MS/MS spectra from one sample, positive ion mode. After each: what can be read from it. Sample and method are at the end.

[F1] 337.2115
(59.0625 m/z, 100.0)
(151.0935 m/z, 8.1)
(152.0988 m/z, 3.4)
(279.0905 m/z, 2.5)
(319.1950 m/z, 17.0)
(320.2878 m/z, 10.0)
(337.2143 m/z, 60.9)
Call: Unknown. tR 1.9 min.

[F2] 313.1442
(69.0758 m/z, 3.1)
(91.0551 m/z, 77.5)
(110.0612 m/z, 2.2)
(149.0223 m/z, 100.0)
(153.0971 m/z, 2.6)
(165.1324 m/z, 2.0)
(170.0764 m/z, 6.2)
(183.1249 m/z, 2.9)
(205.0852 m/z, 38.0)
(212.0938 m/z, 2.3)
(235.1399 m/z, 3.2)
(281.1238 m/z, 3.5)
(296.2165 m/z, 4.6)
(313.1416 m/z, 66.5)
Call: No annotation. tR 2.0 min.

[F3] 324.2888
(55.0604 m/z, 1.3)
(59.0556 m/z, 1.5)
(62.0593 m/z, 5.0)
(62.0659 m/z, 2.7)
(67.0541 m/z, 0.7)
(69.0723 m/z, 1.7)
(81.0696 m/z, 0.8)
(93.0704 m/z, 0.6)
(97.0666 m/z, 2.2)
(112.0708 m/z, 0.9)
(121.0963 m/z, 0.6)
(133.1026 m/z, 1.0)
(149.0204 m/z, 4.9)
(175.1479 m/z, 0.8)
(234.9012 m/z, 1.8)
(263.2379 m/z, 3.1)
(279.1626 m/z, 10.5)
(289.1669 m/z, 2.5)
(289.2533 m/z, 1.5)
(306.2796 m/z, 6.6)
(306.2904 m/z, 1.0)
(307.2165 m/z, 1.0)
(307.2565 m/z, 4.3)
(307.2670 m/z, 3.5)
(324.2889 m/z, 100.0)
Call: Lipid: NAE 18:2 (C20H37NO2, [M+H]+). tR 2.0 min.
Fragment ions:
- 62.0593 C2H8NO+
- 67.0541 C5H7+
- 81.0696 C6H9+
- 93.0704 C7H9+
- 175.1479 C13H19+ (loss of C7H19NO2)
- 263.2379 C18H31O+ (loss of C2H7NO)
- 289.2533 C20H33O+ (loss of H2O + NH3)
- 306.2796 C20H36NO+ (loss of H2O)
- 324.2889 precursor

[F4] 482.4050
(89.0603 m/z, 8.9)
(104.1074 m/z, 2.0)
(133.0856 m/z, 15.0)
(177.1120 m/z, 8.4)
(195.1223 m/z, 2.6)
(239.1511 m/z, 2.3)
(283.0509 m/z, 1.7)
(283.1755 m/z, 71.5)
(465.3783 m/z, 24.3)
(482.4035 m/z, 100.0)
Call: Likely formula C25H52O7 ([M+NH4]+, ion C25H56NO7+). tR 2.0 min.
Fragment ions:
- 283.1755 C12H27O7+ (loss of C13H29N)
- 465.3783 C25H53O7+ (loss of NH3)
- 482.4035 precursor
Structure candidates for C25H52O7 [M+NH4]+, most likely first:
- CCCCCCCCCCCCCOCCOCCOCCOCCOCCOCCO 0.22
- CCCCCCCCCCCC(C)OCCOCCOCCOCCOCCOCCO (in silico) 0.10
- other 0.68

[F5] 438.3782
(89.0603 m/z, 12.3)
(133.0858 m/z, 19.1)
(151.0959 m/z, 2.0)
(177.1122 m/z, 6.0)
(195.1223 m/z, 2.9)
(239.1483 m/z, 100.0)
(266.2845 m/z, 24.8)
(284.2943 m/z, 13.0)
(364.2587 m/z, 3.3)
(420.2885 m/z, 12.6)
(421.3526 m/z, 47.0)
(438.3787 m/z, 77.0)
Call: Likely formula C23H48O6 ([M+NH4]+, ion C23H52NO6+). Class: Organooxygen compounds. tR 2.0 min.
Fragment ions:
- 239.1483 C10H23O6+ (loss of C13H29N)
- 421.3526 C23H49O6+ (loss of NH3)
- 438.3787 precursor
Structure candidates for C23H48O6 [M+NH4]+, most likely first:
- 2-[2-[2-[2-(2-tridecoxyethoxy)ethoxy]ethoxy]ethoxy]ethanol, CCCCCCCCCCCCCOCCOCCOCCOCCOCCO 0.20
- CCCCCCCCCCCC(C)OCCOCCOCCOCCOCCO (in silico) 0.08
- CC(C)CC(C)CCCC(C)CCOCCOCCOCCOCCOCCO 0.03
- other 0.69

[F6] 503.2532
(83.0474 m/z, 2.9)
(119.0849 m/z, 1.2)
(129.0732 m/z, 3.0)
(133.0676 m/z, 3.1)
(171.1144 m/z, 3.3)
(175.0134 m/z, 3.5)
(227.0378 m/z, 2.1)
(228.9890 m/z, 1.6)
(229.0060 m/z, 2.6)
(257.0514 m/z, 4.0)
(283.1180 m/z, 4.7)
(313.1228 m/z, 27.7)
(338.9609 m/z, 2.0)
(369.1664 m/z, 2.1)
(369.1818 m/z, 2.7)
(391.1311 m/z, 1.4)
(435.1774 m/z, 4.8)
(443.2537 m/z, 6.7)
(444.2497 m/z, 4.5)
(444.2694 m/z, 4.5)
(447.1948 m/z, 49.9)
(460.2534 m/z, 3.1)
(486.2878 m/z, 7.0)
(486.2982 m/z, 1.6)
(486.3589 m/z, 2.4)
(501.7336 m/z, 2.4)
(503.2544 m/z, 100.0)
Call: Unassigned. tR 2.0 min.

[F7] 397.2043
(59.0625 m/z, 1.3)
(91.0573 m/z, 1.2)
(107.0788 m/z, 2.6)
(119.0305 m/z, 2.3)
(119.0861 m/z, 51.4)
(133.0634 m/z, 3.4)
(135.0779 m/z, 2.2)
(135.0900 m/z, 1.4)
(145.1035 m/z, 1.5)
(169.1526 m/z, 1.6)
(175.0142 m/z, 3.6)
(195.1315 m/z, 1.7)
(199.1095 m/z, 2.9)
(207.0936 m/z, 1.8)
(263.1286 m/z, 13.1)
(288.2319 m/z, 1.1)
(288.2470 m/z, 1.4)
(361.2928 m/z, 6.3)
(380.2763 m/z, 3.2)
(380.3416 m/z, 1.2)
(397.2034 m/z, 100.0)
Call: Not annotated. tR 2.1 min.

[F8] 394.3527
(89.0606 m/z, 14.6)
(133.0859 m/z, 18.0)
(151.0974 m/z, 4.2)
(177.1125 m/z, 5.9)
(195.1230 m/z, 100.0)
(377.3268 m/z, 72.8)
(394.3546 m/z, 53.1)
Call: Likely formula C21H44O5 ([M+NH4]+, ion C21H48NO5+). Class: Organooxygen compounds. tR 2.1 min.
Fragment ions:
- 195.1230 C8H19O5+ (loss of C13H29N)
- 377.3268 C21H45O5+ (loss of NH3)
- 394.3546 precursor
Structure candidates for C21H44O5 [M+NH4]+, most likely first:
- 2-[2-[2-(2-tridecoxyethoxy)ethoxy]ethoxy]ethanol, CCCCCCCCCCCCCOCCOCCOCCOCCO 0.26
- 2-[2-[2-[2-(11-methyldodecoxy)ethoxy]ethoxy]ethoxy]ethanol, CC(C)CCCCCCCCCCOCCOCCOCCOCCO 0.03
- other 0.71

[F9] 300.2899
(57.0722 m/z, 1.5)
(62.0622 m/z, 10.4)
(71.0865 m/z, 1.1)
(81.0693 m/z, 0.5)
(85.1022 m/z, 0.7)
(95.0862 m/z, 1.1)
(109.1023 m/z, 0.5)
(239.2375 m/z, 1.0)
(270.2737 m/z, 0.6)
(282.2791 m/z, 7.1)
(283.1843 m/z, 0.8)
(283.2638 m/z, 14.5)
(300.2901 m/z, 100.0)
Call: Likely formula C18H37NO2 ([M+H]+, ion C18H38NO2+). tR 2.3 min.
Fragment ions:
- 95.0862 C7H11+
- 239.2375 C16H31O+ (loss of C2H7NO)
- 282.2791 C18H36NO+ (loss of H2O)
- 283.2638 C18H35O2+ (loss of NH3)
- 300.2901 precursor
Structure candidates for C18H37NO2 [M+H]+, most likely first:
- Palmitoylethanolamide, CCCCCCCCCCCCCCCC(=O)NCCO 0.30
- 2-aminoethyl hexadecanoate, CCCCCCCCCCCCCCCC(=O)OCCN 0.05
- other 0.65

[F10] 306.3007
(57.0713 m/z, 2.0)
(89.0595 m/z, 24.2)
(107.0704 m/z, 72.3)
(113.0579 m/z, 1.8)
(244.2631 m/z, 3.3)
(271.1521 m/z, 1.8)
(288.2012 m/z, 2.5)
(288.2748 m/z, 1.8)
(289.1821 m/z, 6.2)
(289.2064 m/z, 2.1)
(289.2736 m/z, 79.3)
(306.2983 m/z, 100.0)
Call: Likely formula C17H36O3 ([M+NH4]+, ion C17H40NO3+). tR 2.3 min.
Fragment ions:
- 107.0704 C4H11O3+ (loss of C13H29N)
- 244.2631 C15H34NO+ (loss of C2H6O2)
- 289.2736 C17H37O3+ (loss of NH3)
- 306.2983 precursor
Structure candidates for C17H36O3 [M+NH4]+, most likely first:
- 2-(2-tridecoxyethoxy)ethanol, CCCCCCCCCCCCCOCCOCCO 0.44
- 2-[2-(11-methyldodecoxy)ethoxy]ethanol, CC(C)CCCCCCCCCCOCCOCCO 0.03
- other 0.53

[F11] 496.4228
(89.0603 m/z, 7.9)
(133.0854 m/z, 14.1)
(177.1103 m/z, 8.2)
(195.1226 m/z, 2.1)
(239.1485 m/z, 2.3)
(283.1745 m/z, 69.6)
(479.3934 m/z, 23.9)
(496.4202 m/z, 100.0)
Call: Likely formula C26H54O7 ([M+NH4]+, ion C26H58NO7+). tR 2.4 min.
Fragment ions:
- 283.1745 C12H27O7+
- 479.3934 C26H55O7+ (loss of NH3)
- 496.4202 precursor
Structure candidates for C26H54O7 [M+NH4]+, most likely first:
- 3,6,9,12,15,18-Hexaoxadotriacontan-1-ol, CCCCCCCCCCCCCCOCCOCCOCCOCCOCCOCCO 0.30
- CCCCCCCCCCCCC(C)OCCOCCOCCOCCOCCOCCO (in silico) 0.07
- other 0.63

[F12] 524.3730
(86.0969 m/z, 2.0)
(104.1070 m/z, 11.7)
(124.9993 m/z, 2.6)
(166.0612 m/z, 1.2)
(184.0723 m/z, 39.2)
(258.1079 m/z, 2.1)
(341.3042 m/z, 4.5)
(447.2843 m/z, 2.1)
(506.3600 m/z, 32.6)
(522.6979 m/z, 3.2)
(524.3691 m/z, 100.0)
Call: Lipid: LPC 18:0 (C26H54NO7P, [M+H]+). The spectrum gives chain length, not branching or attachment site. tR 2.4 min.
Fragment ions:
- 86.0969 C5H12N+
- 104.1070 C5H14NO+
- 124.9993 C2H6O4P+
- 184.0723 C5H15NO4P+
- 341.3042 C21H41O3+ (loss of C5H14NO4P)
- 447.2843 C23H44O6P+ (loss of C3H11NO)
- 506.3600 C26H53NO6P+ (loss of H2O)
- 524.3691 precursor

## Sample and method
Method: positive mode
Run type: pooled QC
Dataset: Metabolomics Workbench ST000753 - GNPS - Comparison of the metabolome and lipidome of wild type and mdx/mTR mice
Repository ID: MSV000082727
